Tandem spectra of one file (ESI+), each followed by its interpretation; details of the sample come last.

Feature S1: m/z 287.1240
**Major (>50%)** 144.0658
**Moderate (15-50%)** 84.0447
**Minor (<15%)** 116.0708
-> Ion formula C12H19N2O6+; adduct and structure open. Estimated probability 0.97. tR 89 s.
Assigned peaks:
144.0658: C6H10NO3+
116.0708: C5H10NO2+
84.0447: C4H6NO+

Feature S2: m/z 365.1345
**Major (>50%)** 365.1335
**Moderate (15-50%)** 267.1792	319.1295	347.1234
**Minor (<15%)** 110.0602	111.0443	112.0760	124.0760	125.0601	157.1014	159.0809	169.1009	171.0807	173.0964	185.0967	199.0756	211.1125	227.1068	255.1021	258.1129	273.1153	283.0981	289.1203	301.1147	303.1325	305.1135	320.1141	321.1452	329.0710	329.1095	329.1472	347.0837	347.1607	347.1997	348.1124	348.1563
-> Ion formula C17H21N2O7+; adduct and structure open. Estimated probability 0.96. tR 149 s.
Assigned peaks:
365.1335: C17H21N2O7+ precursor
347.1234: C17H19N2O6+ (H2O lost)
321.1452: C16H21N2O5+ (CO2 lost)
320.1141: C16H18NO6+ (CH3NO lost)
319.1295: C16H19N2O5+ (CH2O2 lost)
305.1135: C15H17N2O5+ (C2H4O2 lost)
258.1129: C15H16NO3+
255.1021: C16H15O3+
227.1068: C15H15O2+
211.1125: C15H15O+
199.0756: C13H11O2+
185.0967: C13H13O+
173.0964: C12H13O+
171.0807: C12H11O+
169.1009: C13H13+
159.0809: C11H11O+
157.1014: C12H13+
125.0601: C7H9O2+
124.0760: C7H10NO+
112.0760: C6H10NO+
111.0443: C6H7O2+
110.0602: C6H8NO+

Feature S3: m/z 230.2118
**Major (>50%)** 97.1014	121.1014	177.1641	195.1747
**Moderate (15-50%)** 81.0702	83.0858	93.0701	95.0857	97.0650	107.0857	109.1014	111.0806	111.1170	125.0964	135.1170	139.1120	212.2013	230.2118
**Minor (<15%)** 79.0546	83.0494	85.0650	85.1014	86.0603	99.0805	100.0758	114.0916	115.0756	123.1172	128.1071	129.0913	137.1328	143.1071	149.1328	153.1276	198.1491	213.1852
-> Ion formula C13H28NO2+; adduct and structure open. Estimated probability 0.99. tR 458 s.
Assigned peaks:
230.2118: C13H28NO2+ precursor
213.1852: C13H25O2+ (NH3 lost)
212.2013: C13H26NO+ (H2O lost)
195.1747: C13H23O+ (H2O + NH3 lost)
177.1641: C13H21+ (2 H2O + NH3 lost)
153.1276: C10H17O+ (C3H11NO lost)
149.1328: C11H17+ (C2H11NO2 lost)
143.1071: C8H15O2+ (C5H13N lost)
135.1170: C10H15+ (C3H13NO2 lost)
129.0913: C7H13O2+
128.1071: C7H14NO+
125.0964: C8H13O+
123.1172: C9H15+
121.1014: C9H13+
115.0756: C6H11O2+
114.0916: C6H12NO+
111.1170: C8H15+
111.0806: C7H11O+
109.1014: C8H13+
107.0857: C8H11+
100.0758: C5H10NO+
99.0805: C6H11O+
97.1014: C7H13+
97.0650: C6H9O+
95.0857: C7H11+
93.0701: C7H9+
86.0603: C4H8NO+
85.1014: C6H13+
85.0650: C5H9O+
83.0858: C6H11+
81.0702: C6H9+
79.0546: C6H7+

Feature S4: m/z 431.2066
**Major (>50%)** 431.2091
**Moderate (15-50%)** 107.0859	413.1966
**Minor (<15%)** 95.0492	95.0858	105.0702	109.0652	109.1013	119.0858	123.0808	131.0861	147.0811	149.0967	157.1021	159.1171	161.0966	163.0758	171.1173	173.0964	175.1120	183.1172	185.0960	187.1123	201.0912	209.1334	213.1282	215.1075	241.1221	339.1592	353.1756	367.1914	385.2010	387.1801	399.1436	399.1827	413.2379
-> Likely formula C24H30O7 ([M+H]+, ion C24H31O7+). Estimated probability 0.83. tR 477 s.
Assigned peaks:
431.2091: C24H31O7+ precursor
413.1966: C24H29O6+ (H2O lost)
387.1801: C22H27O6+ (C2H4O lost)
385.2010: C23H29O5+ (CH2O2 lost)
367.1914: C23H27O4+ (CH2O2 + H2O lost)
353.1756: C22H25O4+ (C2H6O3 lost)
339.1592: C21H23O4+ (C3H8O3 lost)
241.1221: C16H17O2+
215.1075: C14H15O2+
213.1282: C15H17O+
209.1334: C16H17+
201.0912: C13H13O2+
187.1123: C13H15O+
185.0960: C13H13O+
183.1172: C14H15+
175.1120: C12H15O+
173.0964: C12H13O+
171.1173: C13H15+
163.0758: C10H11O2+
161.0966: C11H13O+
159.1171: C12H15+
157.1021: C12H13+
149.0967: C10H13O+
147.0811: C10H11O+
131.0861: C10H11+
123.0808: C8H11O+
119.0858: C9H11+
109.1013: C8H13+
109.0652: C7H9O+
107.0859: C8H11+
105.0702: C8H9+
95.0858: C7H11+
95.0492: C6H7O+
Chance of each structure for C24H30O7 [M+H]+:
Terretonin C, C=C1CC2(O)C3(C)CCC(=O)C(C)(C)C3=C(O)C(=O)C2(C)C2C(=O)OC(C)C(=O)C12C: 19%
CC1OC2OC(=O)C3(C)CC4=C(CO)C5=C(CCC4(C)C(C1=O)C23)C(C)(C)OC(=O)C5: 5%
C=C1CC2C3(C)C(=C(O)C(=O)C2(C)C2C(=O)OC(C)C(=O)C12C)C(C)(C)C(=O)CC3O (in silico): 3%
something else: 73%

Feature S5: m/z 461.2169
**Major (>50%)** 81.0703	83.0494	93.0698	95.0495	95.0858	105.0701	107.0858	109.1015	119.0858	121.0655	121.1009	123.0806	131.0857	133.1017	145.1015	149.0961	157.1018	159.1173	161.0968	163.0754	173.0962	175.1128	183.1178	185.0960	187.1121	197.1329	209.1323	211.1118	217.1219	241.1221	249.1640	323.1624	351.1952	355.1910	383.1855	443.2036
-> Likely formula C25H32O8 ([M+H]+, ion C25H33O8+). Estimated probability 0.83. tR 497 s.
Assigned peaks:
383.1855: C23H27O5+ (C2H6O3 lost)
355.1910: C22H27O4+
351.1952: C23H27O3+
249.1640: C19H21+
241.1221: C16H17O2+
217.1219: C14H17O2+
211.1118: C15H15O+
209.1323: C16H17+
197.1329: C15H17+
187.1121: C13H15O+
185.0960: C13H13O+
183.1178: C14H15+
175.1128: C12H15O+
173.0962: C12H13O+
163.0754: C10H11O2+
161.0968: C11H13O+
159.1173: C12H15+
157.1018: C12H13+
149.0961: C10H13O+
145.1015: C11H13+
133.1017: C10H13+
131.0857: C10H11+
123.0806: C8H11O+
121.1009: C9H13+
121.0655: C8H9O+
119.0858: C9H11+
109.1015: C8H13+
107.0858: C8H11+
105.0701: C8H9+
95.0858: C7H11+
95.0495: C6H7O+
93.0698: C7H9+
83.0494: C5H7O+
81.0703: C6H9+

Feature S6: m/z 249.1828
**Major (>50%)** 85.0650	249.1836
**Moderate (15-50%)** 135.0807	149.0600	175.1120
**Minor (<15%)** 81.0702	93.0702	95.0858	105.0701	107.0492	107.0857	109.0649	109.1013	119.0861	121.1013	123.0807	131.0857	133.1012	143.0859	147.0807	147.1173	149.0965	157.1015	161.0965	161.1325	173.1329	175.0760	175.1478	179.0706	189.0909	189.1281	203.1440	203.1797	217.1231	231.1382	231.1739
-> Likely formula C14H26O2 ([M+Na]+, ion C14H26NaO2+). Another ion of the same compound would help confirm this. Estimated probability 0.91. tR 586 s.
Assigned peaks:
249.1836: C14H26NaO2+ precursor
121.1013: C9H13+
119.0861: C9H11+
107.0857: C8H11+
93.0702: C7H9+
85.0650: C5H9O+

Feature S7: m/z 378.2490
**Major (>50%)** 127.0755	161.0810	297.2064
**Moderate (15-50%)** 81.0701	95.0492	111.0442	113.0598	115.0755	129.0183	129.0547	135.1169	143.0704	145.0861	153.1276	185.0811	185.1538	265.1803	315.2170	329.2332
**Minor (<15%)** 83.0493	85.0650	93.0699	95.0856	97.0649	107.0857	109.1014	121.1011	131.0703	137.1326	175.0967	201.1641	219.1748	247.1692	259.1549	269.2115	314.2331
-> Likely formula C18H32O7 ([M+NH4]+, ion C18H36NO7+). Estimated probability 0.79. tR 636 s.
Assigned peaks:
315.2170: C17H31O5+ (CH5NO2 lost)
314.2331: C17H32NO4+ (CH2O2 + H2O lost)
297.2064: C17H29O4+ (CH7NO3 lost)
265.1803: C16H25O3+
259.1549: C13H23O5+
247.1692: C16H23O2+
201.1641: C15H21+
185.1538: C11H21O2+
185.0811: C9H13O4+
175.0967: C8H15O4+
161.0810: C7H13O4+
153.1276: C10H17O+
145.0861: C7H13O3+
143.0704: C7H11O3+
137.1326: C10H17+
135.1169: C10H15+
131.0703: C6H11O3+
129.0547: C6H9O3+
129.0183: C5H5O4+
127.0755: C7H11O2+
115.0755: C6H11O2+
113.0598: C6H9O2+
111.0442: C6H7O2+
109.1014: C8H13+
107.0857: C8H11+
97.0649: C6H9O+
95.0856: C7H11+
95.0492: C6H7O+
93.0699: C7H9+
85.0650: C5H9O+
83.0493: C5H7O+
81.0701: C6H9+

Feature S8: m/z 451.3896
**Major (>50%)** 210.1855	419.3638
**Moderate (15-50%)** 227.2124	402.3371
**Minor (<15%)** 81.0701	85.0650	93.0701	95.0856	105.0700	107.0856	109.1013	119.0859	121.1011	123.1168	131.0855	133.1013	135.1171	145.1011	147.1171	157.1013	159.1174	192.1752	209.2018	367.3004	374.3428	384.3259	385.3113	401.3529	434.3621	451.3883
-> Ion formula C27H51N2O3+; adduct and structure open. Estimated probability 0.97. tR 638 s.
Assigned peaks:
451.3883: C27H51N2O3+ precursor
419.3638: C26H47N2O2+ (CH4O lost)
402.3371: C26H44NO2+ (CH7NO lost)
401.3529: C26H45N2O+ (CH6O2 lost)
384.3259: C26H42NO+ (CH9NO2 lost)
227.2124: C13H27N2O+
210.1855: C13H24NO+
209.2018: C13H25N2+
145.1011: C11H13+
121.1011: C9H13+
107.0856: C8H11+
95.0856: C7H11+
81.0701: C6H9+

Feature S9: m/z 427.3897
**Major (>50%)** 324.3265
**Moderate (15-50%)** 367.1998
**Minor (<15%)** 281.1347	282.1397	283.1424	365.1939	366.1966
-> Ion formula C25H51N2O3+; adduct and structure open. Estimated probability 0.93. tR 649 s.
Assigned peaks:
324.3265: C21H42NO+
Chance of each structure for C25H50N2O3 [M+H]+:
carboxymethyl-dimethyl-[3-(octadecanoylamino)propyl]azanium, CCCCCCCCCCCCCCCCCC(=O)NCCC[N+](C)(C)CC(=O)[O-]: 29%
something else: 71%

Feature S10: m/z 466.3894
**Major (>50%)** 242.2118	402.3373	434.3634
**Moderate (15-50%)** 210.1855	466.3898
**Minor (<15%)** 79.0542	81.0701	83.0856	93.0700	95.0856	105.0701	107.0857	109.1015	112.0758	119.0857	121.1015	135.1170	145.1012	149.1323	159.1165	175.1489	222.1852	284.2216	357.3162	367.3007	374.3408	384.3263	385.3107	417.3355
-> Ion formula C28H52NO4+; adduct and structure open. Estimated probability 1.00. tR 682 s.
Assigned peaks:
466.3898: C28H52NO4+ precursor
434.3634: C27H48NO3+ (CH4O lost)
402.3373: C26H44NO2+ (C2H8O2 lost)
385.3107: C26H41O2+ (C2H11NO2 lost)
384.3263: C26H42NO+ (C2H10O3 lost)
242.2118: C14H28NO2+
210.1855: C13H24NO+
121.1015: C9H13+
109.1015: C8H13+
107.0857: C8H11+
95.0856: C7H11+
93.0700: C7H9+
81.0701: C6H9+

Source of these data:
Source given for the study: environmental samples
Mass spectrometer: Q Exactive
Study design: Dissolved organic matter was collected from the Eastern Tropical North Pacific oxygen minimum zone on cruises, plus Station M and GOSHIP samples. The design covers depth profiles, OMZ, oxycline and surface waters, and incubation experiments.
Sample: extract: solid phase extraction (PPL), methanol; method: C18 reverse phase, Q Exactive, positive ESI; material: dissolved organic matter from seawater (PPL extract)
Dataset: Lab ETNP 2017 and 2018
